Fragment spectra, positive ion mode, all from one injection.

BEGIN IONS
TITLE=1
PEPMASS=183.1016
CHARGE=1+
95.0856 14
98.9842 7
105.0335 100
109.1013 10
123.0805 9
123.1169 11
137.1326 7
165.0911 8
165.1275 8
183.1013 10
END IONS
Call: Ion formula C10H15O3+; adduct and structure open. Confidence 0.99. Elutes at 399 s.
Peaks: 95.0856 C7H11+ (C3H4O3 lost) | 105.0335 C7H5O+ (C3H10O2 lost) | 109.1013 C8H13+ (C2H2O3 lost) | 123.0805 C8H11O+ (C2H4O2 lost) | 165.0911 C10H13O2+ (H2O lost) | 183.1013 C10H15O3+ (precursor)

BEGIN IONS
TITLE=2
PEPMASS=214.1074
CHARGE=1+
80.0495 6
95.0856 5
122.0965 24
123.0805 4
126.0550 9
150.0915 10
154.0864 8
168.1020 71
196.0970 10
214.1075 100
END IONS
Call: Level 2: kainic acid | C10H15NO4 | [M+H]+ | C=C(C)C1CNC(C(=O)O)C1CC(=O)O. Elutes at 424 s.
Peaks: 80.0495 C5H6N+ | 95.0856 C7H11+ | 122.0965 C8H12N+ (C2H4O4 lost) | 123.0805 C8H11O+ (C2H5NO3 lost) | 126.0550 C6H8NO2+ (C4H8O2 lost) | 150.0915 C9H12NO+ (CH2O2 + H2O lost) | 154.0864 C8H12NO2+ (*C1C(C(=C)C)CNC1C(=O)O) | 168.1020 C9H14NO2+ (CH2O2 lost) | 196.0970 C10H14NO3+ (H2O lost) | 214.1075 C10H16NO4+ (precursor)

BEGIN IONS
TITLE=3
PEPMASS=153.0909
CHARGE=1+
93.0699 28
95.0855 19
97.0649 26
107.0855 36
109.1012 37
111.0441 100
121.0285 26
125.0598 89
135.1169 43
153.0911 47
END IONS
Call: Ion formula C9H13O2+; adduct and structure open. Confidence 1.00. Elutes at 450 s.
Peaks: 93.0699 C7H9+ (C2H4O2 lost) | 95.0855 C7H11+ (C2H2O2 lost) | 97.0649 C6H9O+ (C3H4O lost) | 107.0855 C8H11+ (CH2O2 lost) | 109.1012 C8H13+ (CO2 lost) | 111.0441 C6H7O2+ (C3H6 lost) | 125.0598 C7H9O2+ (C2H4 lost) | 153.0911 C9H13O2+ (precursor)

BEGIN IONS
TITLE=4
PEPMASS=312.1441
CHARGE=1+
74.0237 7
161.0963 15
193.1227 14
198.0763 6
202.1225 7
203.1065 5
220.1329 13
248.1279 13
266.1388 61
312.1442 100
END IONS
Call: Neutral formula C15H21NO6 ([M+H]+); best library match 3-Pyrrolidineacetic acid, 2-carboxy-4-[(1Z,3E,5R)-5-carboxy-1-methyl-1,3-hexadien-1-yl]-, (2S,3S,4S)-, SMILES CC(=CC=CC(C)C(=O)O)C1CNC(C(=O)O)C1CC(=O)O. Elutes at 508 s.
Peaks: 74.0237 C2H4NO2+ | 161.0963 C11H13O+ | 193.1227 C12H17O2+ | 198.0763 C9H12NO4+ | 202.1225 C13H16NO+ | 203.1065 C13H15O2+ | 220.1329 C13H18NO2+ (C2H4O4 lost) | 248.1279 C14H18NO3+ (CH2O2 + H2O lost) | 266.1388 C14H20NO4+ (CH2O2 lost) | 312.1442 C15H22NO6+ (precursor)

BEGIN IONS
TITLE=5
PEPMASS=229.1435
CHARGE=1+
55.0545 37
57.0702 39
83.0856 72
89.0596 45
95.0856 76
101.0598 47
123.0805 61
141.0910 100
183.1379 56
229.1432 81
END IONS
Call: C12H21O4+; most likely C12H20O4 as [M+H]+. No structure assigned. Confidence 0.88. Elutes at 444 s.
Peaks: 55.0545 C4H7+ | 57.0702 C4H9+ | 83.0856 C6H11+ | 89.0596 C4H9O2+ | 95.0856 C7H11+ | 101.0598 C5H9O2+ | 123.0805 C8H11O+ | 141.0910 C8H13O2+ (C4H8O2 lost) | 183.1379 C11H19O2+ (CH2O2 lost) | 229.1432 C12H21O4+ (precursor)

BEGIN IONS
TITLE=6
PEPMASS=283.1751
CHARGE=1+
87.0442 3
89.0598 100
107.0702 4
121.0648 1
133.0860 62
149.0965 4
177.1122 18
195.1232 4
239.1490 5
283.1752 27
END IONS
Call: Putatively Hexaethylene glycol (C12H26O7, [M+H]+): OCCOCCOCCOCCOCCOCCO. Elutes at 472 s.
Peaks: 87.0442 C4H7O2+ | 89.0598 C4H9O2+ (*CCOCCO) | 133.0860 C6H13O3+ (*CCOCCOCCO) | 177.1122 C8H17O4+ (*CCOCCOCCOCCO) | 195.1232 C8H19O5+ (*OCCOCCOCCOCCO) | 239.1490 C10H23O6+ (C2H4O lost) | 283.1752 C12H27O7+ (precursor)

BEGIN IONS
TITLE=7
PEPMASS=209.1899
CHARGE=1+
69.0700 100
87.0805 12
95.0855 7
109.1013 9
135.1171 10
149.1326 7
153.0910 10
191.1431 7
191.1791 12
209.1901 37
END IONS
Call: Ion formula C14H25O+; adduct and structure open. Confidence 0.99. Elutes at 415 s.
Peaks: 69.0700 C5H9+ | 87.0805 C5H11O+ | 95.0855 C7H11+ | 109.1013 C8H13+ | 135.1171 C10H15+ (C4H10O lost) | 149.1326 C11H17+ (C3H8O lost) | 191.1791 C14H23+ (H2O lost) | 209.1901 C14H25O+ (precursor)

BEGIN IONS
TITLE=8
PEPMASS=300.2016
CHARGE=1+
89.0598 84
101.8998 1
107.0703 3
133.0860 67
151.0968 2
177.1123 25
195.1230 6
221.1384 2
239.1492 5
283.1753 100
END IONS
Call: [M+NH4]+ of C12H26O7: Hexaethylene glycol, OCCOCCOCCOCCOCCOCCO. Confidence 0.94. Elutes at 472 s.
Peaks: 89.0598 C4H9O2+ (*CCOCCO) | 133.0860 C6H13O3+ (*CCOCCOCCO) | 195.1230 C8H19O5+ (*OCCOCCOCCOCCO) | 239.1492 C10H23O6+ (*OCCOCCOCCOCCOCCO) | 283.1753 C12H27O7+ (NH3 lost)
Chance of each structure for C12H26O7 [M+NH4]+: Hexaethylene glycol, OCCOCCOCCOCCOCCOCCO: 0.94 | something else: 0.06

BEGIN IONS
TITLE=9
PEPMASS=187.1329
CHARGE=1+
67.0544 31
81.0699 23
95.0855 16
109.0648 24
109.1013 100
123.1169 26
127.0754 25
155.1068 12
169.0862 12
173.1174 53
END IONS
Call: Ion formula C10H19O3+; adduct and structure open. Confidence 1.00. Elutes at 503 s.
Peaks: 67.0544 C5H7+ | 81.0699 C6H9+ | 95.0855 C7H11+ (C3H8O3 lost) | 109.0648 C7H9O+ (C3H10O2 lost) | 109.1013 C8H13+ (C2H6O3 lost) | 123.1169 C9H15+ (CH2O2 + H2O lost) | 127.0754 C7H11O2+ (C3H8O lost) | 155.1068 C9H15O2+ (CH4O lost) | 173.1174 C9H17O3+ (CH2 lost)

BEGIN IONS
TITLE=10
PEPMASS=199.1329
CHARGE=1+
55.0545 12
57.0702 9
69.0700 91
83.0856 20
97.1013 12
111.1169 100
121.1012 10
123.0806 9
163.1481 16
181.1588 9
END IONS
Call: Ion formula C11H19O3+; adduct and structure open. Confidence 0.99. Elutes at 413 s.
Peaks: 55.0545 C4H7+ | 57.0702 C4H9+ | 69.0700 C5H9+ | 83.0856 C6H11+ | 97.1013 C7H13+ | 111.1169 C8H15+ (C3H4O3 lost) | 121.1012 C9H13+ (C2H6O3 lost) | 123.0806 C8H11O+ (C3H8O2 lost)

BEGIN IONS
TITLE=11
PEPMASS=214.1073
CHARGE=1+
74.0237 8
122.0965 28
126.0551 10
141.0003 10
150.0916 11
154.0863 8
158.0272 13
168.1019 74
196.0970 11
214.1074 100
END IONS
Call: [M+H]+ of kainic acid (C10H15NO4); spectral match. C(=O)(O)C1NCC(C(=C)C)C1CC(=O)O. Elutes at 402 s.
Peaks: 74.0237 C2H4NO2+ | 122.0965 C8H12N+ (C2H4O4 lost) | 126.0551 C6H8NO2+ (C4H8O2 lost) | 150.0916 C9H12NO+ (CH2O2 + H2O lost) | 154.0863 C8H12NO2+ (*C1C(C(=C)C)CNC1C(=O)O) | 168.1019 C9H14NO2+ (CH2O2 lost) | 196.0970 C10H14NO3+ (H2O lost) | 214.1074 C10H16NO4+ (precursor)

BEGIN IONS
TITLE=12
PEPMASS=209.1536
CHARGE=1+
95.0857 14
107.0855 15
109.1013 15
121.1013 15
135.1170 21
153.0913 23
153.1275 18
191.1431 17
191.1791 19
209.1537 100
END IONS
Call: Ion formula C13H21O2+; adduct and structure open. Confidence 1.00. Elutes at 500 s.
Peaks: 95.0857 C7H11+ | 107.0855 C8H11+ | 109.1013 C8H13+ | 121.1013 C9H13+ (C4H8O2 lost) | 135.1170 C10H15+ (C3H6O2 lost) | 153.0913 C9H13O2+ (C4H8 lost) | 153.1275 C10H17O+ (C3H4O lost) | 191.1431 C13H19O+ (H2O lost) | 209.1537 C13H21O2+ (precursor)

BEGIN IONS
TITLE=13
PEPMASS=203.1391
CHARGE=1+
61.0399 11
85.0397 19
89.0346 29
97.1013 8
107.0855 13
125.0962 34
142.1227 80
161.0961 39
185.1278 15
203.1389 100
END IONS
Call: Ion formula C9H19N2O3+; adduct and structure open. Confidence 1.00. Elutes at 467 s.
Peaks: 85.0397 C3H5N2O+ | 89.0346 C2H5N2O2+ | 97.1013 C7H13+ | 107.0855 C8H11+ (CH8N2O3 lost) | 125.0962 C8H13O+ (CH6N2O2 lost) | 142.1227 C8H16NO+ (CH3NO2 lost) | 185.1278 C9H17N2O2+ (H2O lost) | 203.1389 C9H19N2O3+ (precursor)

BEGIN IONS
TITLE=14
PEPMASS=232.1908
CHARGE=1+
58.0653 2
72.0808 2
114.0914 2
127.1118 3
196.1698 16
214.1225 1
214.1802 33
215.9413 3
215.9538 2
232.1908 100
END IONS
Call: C12H26NO3+; most likely C12H25NO3 as [M+H]+. No structure assigned. Confidence 0.94. Elutes at 474 s.
Peaks: 58.0653 C3H8N+ | 72.0808 C4H10N+ | 114.0914 C6H12NO+ | 127.1118 C8H15O+ | 196.1698 C12H22NO+ (2 H2O lost) | 214.1802 C12H24NO2+ (H2O lost) | 232.1908 C12H26NO3+ (precursor)
Chance of each structure for C12H25NO3 [M+H]+: 6-(6-hydroxyhexylamino)hexanoic acid, O=C(O)CCCCCNCCCCCCO: 0.16 | CC(O)CNCCCCCCCCC(=O)O (in silico): 0.03 | something else: 0.81

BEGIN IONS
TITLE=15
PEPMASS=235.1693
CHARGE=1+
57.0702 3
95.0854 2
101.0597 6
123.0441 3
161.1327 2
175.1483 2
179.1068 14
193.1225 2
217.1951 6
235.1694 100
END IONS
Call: C15H23O2+; most likely C15H22O2 as [M+H]+. No structure assigned. Confidence 0.96. Elutes at 396 s.
Peaks: 57.0702 C4H9+ | 95.0854 C7H11+ | 101.0597 C5H9O2+ | 123.0441 C7H7O2+ | 161.1327 C12H17+ (C3H6O2 lost) | 175.1483 C13H19+ (C2H4O2 lost) | 179.1068 C11H15O2+ (C4H8 lost) | 193.1225 C12H17O2+ (C3H6 lost) | 235.1694 C15H23O2+ (precursor)

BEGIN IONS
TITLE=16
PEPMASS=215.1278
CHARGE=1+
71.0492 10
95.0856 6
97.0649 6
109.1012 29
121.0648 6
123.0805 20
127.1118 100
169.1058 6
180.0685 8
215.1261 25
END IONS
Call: C11H19O4+; most likely C11H18O4 as [M+H]+. No structure assigned. Confidence 0.94. Elutes at 435 s.
Peaks: 71.0492 C4H7O+ | 95.0856 C7H11+ | 97.0649 C6H9O+ | 109.1012 C8H13+ | 121.0648 C8H9O+ (C3H10O3 lost) | 123.0805 C8H11O+ (C3H8O3 lost) | 127.1118 C8H15O+ (C3H4O3 lost) | 215.1261 C11H19O4+ (precursor)

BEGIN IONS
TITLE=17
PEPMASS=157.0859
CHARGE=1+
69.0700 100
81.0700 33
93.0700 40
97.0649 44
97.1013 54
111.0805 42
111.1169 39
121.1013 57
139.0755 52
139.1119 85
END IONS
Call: Ion formula C8H13O3+; adduct and structure open. Confidence 0.99. Elutes at 453 s.
Peaks: 69.0700 C5H9+ (C3H4O3 lost) | 81.0700 C6H9+ (C2H4O3 lost) | 93.0700 C7H9+ (CH2O2 + H2O lost) | 97.0649 C6H9O+ (C2H4O2 lost) | 111.0805 C7H11O+ (CH2O2 lost) | 139.0755 C8H11O2+ (H2O lost)

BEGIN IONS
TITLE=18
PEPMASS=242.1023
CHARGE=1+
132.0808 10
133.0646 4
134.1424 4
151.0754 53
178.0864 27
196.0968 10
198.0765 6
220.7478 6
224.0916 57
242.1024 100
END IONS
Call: C11H16NO5+; most likely C11H15NO5 as [M+H]+. No structure assigned. Confidence 0.84. Elutes at 397 s.
Peaks: 132.0808 C9H10N+ | 133.0646 C9H9O+ | 151.0754 C9H11O2+ (C2H5NO3 lost) | 178.0864 C10H12NO2+ (CH2O2 + H2O lost) | 196.0968 C10H14NO3+ (CH2O2 lost) | 198.0765 C9H12NO4+ (C2H4O lost) | 224.0916 C11H14NO4+ (H2O lost) | 242.1024 C11H16NO5+ (precursor)
Chance of each structure for C11H15NO5 [M+H]+: CC(=CC=O)C1CNC(C(=O)O)C1CC(=O)O: 0.51 | something else: 0.49

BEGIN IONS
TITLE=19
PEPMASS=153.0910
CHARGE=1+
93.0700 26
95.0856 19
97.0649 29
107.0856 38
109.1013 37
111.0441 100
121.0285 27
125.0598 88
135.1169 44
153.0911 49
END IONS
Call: Ion formula C9H13O2+; adduct and structure open. Confidence 1.00. Elutes at 472 s.
Peaks: 93.0700 C7H9+ (C2H4O2 lost) | 95.0856 C7H11+ (C2H2O2 lost) | 97.0649 C6H9O+ (C3H4O lost) | 107.0856 C8H11+ (CH2O2 lost) | 109.1013 C8H13+ (CO2 lost) | 111.0441 C6H7O2+ (C3H6 lost) | 125.0598 C7H9O2+ (C2H4 lost) | 153.0911 C9H13O2+ (precursor)

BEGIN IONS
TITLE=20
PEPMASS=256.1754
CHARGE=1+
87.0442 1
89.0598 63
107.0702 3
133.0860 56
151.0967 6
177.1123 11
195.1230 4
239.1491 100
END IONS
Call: [M+NH4]+ of C10H22O6: pentaethylene glycol, OCCOCCOCCOCCOCCO. Confidence 0.91. Elutes at 441 s.
Peaks: 89.0598 C4H9O2+ (*CCOCCO) | 133.0860 C6H13O3+ (*CCOCCOCCO) | 151.0967 C6H15O4+ (*OCCOCCOCCO) | 177.1123 C8H17O4+ (*CCOCCOCCOCCO) | 195.1230 C8H19O5+ (*OCCOCCOCCOCCO) | 239.1491 C10H23O6+ (NH3 lost)
Chance of each structure for C10H22O6 [M+NH4]+: pentaethylene glycol, OCCOCCOCCOCCOCCO: 0.91 | something else: 0.09

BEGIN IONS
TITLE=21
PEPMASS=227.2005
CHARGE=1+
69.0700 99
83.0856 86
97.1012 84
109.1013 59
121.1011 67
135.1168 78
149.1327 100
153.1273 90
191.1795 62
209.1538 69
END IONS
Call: C14H27O2+; most likely C14H26O2 as [M+H]+. No structure assigned. Confidence 0.85. Elutes at 438 s.
Peaks: 69.0700 C5H9+ | 83.0856 C6H11+ | 97.1012 C7H13+ | 109.1013 C8H13+ | 121.1011 C9H13+ | 149.1327 C11H17+ (C3H10O2 lost) | 153.1273 C10H17O+ (C4H10O lost) | 191.1795 C14H23+ (2 H2O lost)

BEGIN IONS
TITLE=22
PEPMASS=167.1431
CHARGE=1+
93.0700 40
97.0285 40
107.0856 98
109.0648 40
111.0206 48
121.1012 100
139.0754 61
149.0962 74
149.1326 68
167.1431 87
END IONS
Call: Ion formula C11H19O+; adduct and structure open. Confidence 1.00. Elutes at 425 s.
Peaks: 93.0700 C7H9+ (C4H10O lost) | 107.0856 C8H11+ (C3H8O lost) | 109.0648 C7H9O+ (C4H10 lost) | 121.1012 C9H13+ (C2H6O lost) | 149.1326 C11H17+ (H2O lost) | 167.1431 C11H19O+ (precursor)

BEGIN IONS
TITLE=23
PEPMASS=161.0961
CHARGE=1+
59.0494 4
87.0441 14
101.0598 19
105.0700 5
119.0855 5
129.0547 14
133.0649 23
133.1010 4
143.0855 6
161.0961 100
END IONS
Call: Ion formula C11H13O+; adduct and structure open. Confidence 0.94. Elutes at 417 s.
Peaks: 59.0494 C3H7O+ | 105.0700 C8H9+ (C3H4O lost) | 119.0855 C9H11+ (C2H2O lost) | 133.0649 C9H9O+ (C2H4 lost) | 133.1010 C10H13+ (CO lost) | 143.0855 C11H11+ (H2O lost) | 161.0961 C11H13O+ (precursor)

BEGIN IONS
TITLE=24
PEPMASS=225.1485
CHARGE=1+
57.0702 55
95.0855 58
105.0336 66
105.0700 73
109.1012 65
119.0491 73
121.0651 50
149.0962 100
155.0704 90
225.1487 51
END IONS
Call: Ion formula C13H21O3+; adduct and structure open. Confidence 1.00. Elutes at 417 s.
Peaks: 57.0702 C4H9+ | 95.0855 C7H11+ | 105.0336 C7H5O+ | 105.0700 C8H9+ | 109.1012 C8H13+ | 119.0491 C8H7O+ | 121.0651 C8H9O+ | 149.0962 C10H13O+ (C3H8O2 lost) | 155.0704 C8H11O3+ (C5H10 lost) | 225.1487 C13H21O3+ (precursor)

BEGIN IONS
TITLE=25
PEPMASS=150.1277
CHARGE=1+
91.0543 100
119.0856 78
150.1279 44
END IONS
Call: Ion formula C10H16N+; adduct and structure open. Class: Benzene and substituted derivatives. Confidence 1.00. Elutes at 462 s.
Peaks: 91.0543 C7H7+ (C3H9N lost) | 119.0856 C9H11+ (CH5N lost) | 150.1279 C10H16N+ (precursor)

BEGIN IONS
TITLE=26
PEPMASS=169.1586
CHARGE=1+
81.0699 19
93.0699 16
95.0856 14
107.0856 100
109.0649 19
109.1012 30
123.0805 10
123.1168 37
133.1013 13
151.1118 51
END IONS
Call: C11H21O+; most likely C11H20O as [M+H]+. No structure assigned. Confidence 0.90. Elutes at 404 s.
Peaks: 81.0699 C6H9+ (C5H12O lost) | 95.0856 C7H11+ (C4H10O lost) | 107.0856 C8H11+ (C3H10O lost) | 109.1012 C8H13+ (C3H8O lost) | 123.1168 C9H15+ (C2H6O lost)

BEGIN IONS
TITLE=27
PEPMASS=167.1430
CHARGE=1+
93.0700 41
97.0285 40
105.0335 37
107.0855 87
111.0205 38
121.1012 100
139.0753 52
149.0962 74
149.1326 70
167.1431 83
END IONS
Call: Ion formula C11H19O+; adduct and structure open. Confidence 1.00. Elutes at 403 s.
Peaks: 93.0700 C7H9+ (C4H10O lost) | 107.0855 C8H11+ (C3H8O lost) | 121.1012 C9H13+ (C2H6O lost) | 149.1326 C11H17+ (H2O lost) | 167.1431 C11H19O+ (precursor)

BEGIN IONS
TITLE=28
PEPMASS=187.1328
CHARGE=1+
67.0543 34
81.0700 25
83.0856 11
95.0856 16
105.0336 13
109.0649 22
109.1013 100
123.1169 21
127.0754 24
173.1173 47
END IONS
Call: Ion formula C10H19O3+; adduct and structure open. Confidence 1.00. Elutes at 422 s.
Peaks: 67.0543 C5H7+ | 81.0700 C6H9+ | 83.0856 C6H11+ | 95.0856 C7H11+ (C3H8O3 lost) | 109.0649 C7H9O+ (C3H10O2 lost) | 109.1013 C8H13+ (C2H6O3 lost) | 123.1169 C9H15+ (CH2O2 + H2O lost) | 127.0754 C7H11O2+ (C3H8O lost) | 173.1173 C9H17O3+ (CH2 lost)

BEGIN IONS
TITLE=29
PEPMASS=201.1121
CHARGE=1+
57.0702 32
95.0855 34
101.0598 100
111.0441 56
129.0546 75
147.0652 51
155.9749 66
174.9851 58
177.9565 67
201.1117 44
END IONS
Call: Ion formula C10H17O4+; adduct and structure open. Confidence 0.98. Elutes at 489 s.
Peaks: 57.0702 C4H9+ | 95.0855 C7H11+ | 101.0598 C5H9O2+ | 111.0441 C6H7O2+ (C4H10O2 lost) | 129.0546 C6H9O3+ (C4H8O lost) | 147.0652 C6H11O4+ (C4H6 lost) | 201.1117 C10H17O4+ (precursor)

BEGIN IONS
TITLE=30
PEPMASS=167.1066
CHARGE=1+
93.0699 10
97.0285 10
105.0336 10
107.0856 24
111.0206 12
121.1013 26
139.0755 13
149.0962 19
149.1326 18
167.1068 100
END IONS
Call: Ion formula C10H15O2+; adduct and structure open. Confidence 1.00. Elutes at 409 s.
Peaks: 93.0699 C7H9+ (C3H6O2 lost) | 97.0285 C5H5O2+ (C5H10 lost) | 105.0336 C7H5O+ (C3H10O lost) | 107.0856 C8H11+ (C2H4O2 lost) | 121.1013 C9H13+ (CH2O2 lost) | 139.0755 C8H11O2+ (C2H4 lost) | 149.0962 C10H13O+ (H2O lost) | 167.1068 C10H15O2+ (precursor)

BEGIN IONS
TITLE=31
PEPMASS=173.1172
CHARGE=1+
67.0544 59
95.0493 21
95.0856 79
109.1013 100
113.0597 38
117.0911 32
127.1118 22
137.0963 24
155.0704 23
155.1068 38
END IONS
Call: C9H17O3+; most likely C9H16O3 as [M+H]+. No structure assigned. Confidence 0.93. Elutes at 397 s.
Peaks: 67.0544 C5H7+ | 95.0493 C6H7O+ (C3H10O2 lost) | 95.0856 C7H11+ (C2H6O3 lost) | 109.1013 C8H13+ (CH2O2 + H2O lost) | 113.0597 C6H9O2+ (C3H8O lost) | 117.0911 C6H13O2+ (C3H4O lost) | 127.1118 C8H15O+ (CH2O2 lost) | 137.0963 C9H13O+ (2 H2O lost) | 155.1068 C9H15O2+ (H2O lost)

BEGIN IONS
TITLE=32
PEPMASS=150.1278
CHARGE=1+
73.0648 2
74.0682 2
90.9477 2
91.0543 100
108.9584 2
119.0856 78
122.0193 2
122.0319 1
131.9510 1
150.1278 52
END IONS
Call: Ion formula C10H16N+; adduct and structure open. Class: Benzene and substituted derivatives. Confidence 1.00. Elutes at 441 s.
Peaks: 91.0543 C7H7+ (C3H9N lost) | 119.0856 C9H11+ (CH5N lost) | 150.1278 C10H16N+ (precursor)

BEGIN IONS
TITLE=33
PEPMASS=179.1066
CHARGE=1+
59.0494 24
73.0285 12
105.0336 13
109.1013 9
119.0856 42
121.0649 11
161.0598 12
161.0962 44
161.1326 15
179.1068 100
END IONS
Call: Ion formula C11H15O2+; adduct and structure open. Confidence 1.00. Elutes at 411 s.
Peaks: 59.0494 C3H7O+ | 73.0285 C3H5O2+ | 105.0336 C7H5O+ (C4H10O lost) | 109.1013 C8H13+ (C3H2O2 lost) | 119.0856 C9H11+ (C2H4O2 lost) | 121.0649 C8H9O+ (C3H6O lost) | 161.0962 C11H13O+ (H2O lost) | 179.1068 C11H15O2+ (precursor)

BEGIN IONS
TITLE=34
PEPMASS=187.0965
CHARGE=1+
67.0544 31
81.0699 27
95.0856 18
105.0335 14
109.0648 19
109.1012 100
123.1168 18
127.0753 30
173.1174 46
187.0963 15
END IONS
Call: C9H15O4+; most likely C9H14O4 as [M+H]+. No structure assigned. Confidence 0.96. Elutes at 495 s.
Peaks: 67.0544 C5H7+ | 81.0699 C6H9+ | 95.0856 C7H11+ (C2H4O4 lost) | 105.0335 C7H5O+ (C2H10O3 lost) | 109.0648 C7H9O+ (C2H6O3 lost) | 109.1012 C8H13+ (CH2O4 lost) | 127.0753 C7H11O2+ (C2H4O2 lost) | 187.0963 C9H15O4+ (precursor)

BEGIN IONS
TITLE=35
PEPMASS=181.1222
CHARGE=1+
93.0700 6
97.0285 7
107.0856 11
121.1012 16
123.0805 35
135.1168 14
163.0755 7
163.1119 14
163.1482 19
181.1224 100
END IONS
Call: Ion formula C11H17O2+; adduct and structure open. Confidence 1.00. Elutes at 410 s.
Peaks: 93.0700 C7H9+ (C4H8O2 lost) | 97.0285 C5H5O2+ (C6H12 lost) | 107.0856 C8H11+ (C3H6O2 lost) | 121.1012 C9H13+ (C2H4O2 lost) | 123.0805 C8H11O+ (C3H6O lost) | 135.1168 C10H15+ (CH2O2 lost) | 163.1119 C11H15O+ (H2O lost) | 181.1224 C11H17O2+ (precursor)
Chance of each structure for C11H16O2 [M+H]+: Dihydroactinidiolide, CC1(C)CCCC2(C)OC(=O)C=C12: 0.09 | CC1=C(C)C2(C)CC(=O)OC2(C)C1: 0.04 | something else: 0.87

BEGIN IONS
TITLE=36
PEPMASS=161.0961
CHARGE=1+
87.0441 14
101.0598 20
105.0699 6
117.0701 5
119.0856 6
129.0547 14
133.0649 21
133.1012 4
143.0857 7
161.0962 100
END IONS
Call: Ion formula C11H13O+; adduct and structure open. Confidence 0.94. Elutes at 505 s.
Peaks: 105.0699 C8H9+ (C3H4O lost) | 117.0701 C9H9+ (C2H4O lost) | 119.0856 C9H11+ (C2H2O lost) | 133.0649 C9H9O+ (C2H4 lost) | 133.1012 C10H13+ (CO lost) | 143.0857 C11H11+ (H2O lost) | 161.0962 C11H13O+ (precursor)

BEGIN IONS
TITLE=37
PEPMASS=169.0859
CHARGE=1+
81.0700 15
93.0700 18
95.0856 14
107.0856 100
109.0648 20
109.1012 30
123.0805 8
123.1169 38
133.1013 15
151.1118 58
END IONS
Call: C9H13O3+; most likely C9H12O3 as [M+H]+. No structure assigned. Confidence 0.92. Elutes at 400 s.
Peaks: 81.0700 C6H9+ (C3H4O3 lost) | 93.0700 C7H9+ (C2H4O3 lost) | 95.0856 C7H11+ (C2H2O3 lost) | 107.0856 C8H11+ (CH2O3 lost) | 109.0648 C7H9O+ (C2H4O2 lost) | 123.0805 C8H11O+ (CH2O2 lost)

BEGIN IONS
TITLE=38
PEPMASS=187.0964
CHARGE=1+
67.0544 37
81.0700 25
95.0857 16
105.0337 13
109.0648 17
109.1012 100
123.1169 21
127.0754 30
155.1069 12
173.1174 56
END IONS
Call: C9H15O4+; most likely C9H14O4 as [M+H]+. No structure assigned. Confidence 0.92. Elutes at 408 s.
Peaks: 67.0544 C5H7+ | 81.0700 C6H9+ | 95.0857 C7H11+ (C2H4O4 lost) | 105.0337 C7H5O+ (C2H10O3 lost) | 109.0648 C7H9O+ (C2H6O3 lost) | 109.1012 C8H13+ (CH2O4 lost) | 127.0754 C7H11O2+ (C2H4O2 lost)

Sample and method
Run type: blank
Method: laboratory 24
Project: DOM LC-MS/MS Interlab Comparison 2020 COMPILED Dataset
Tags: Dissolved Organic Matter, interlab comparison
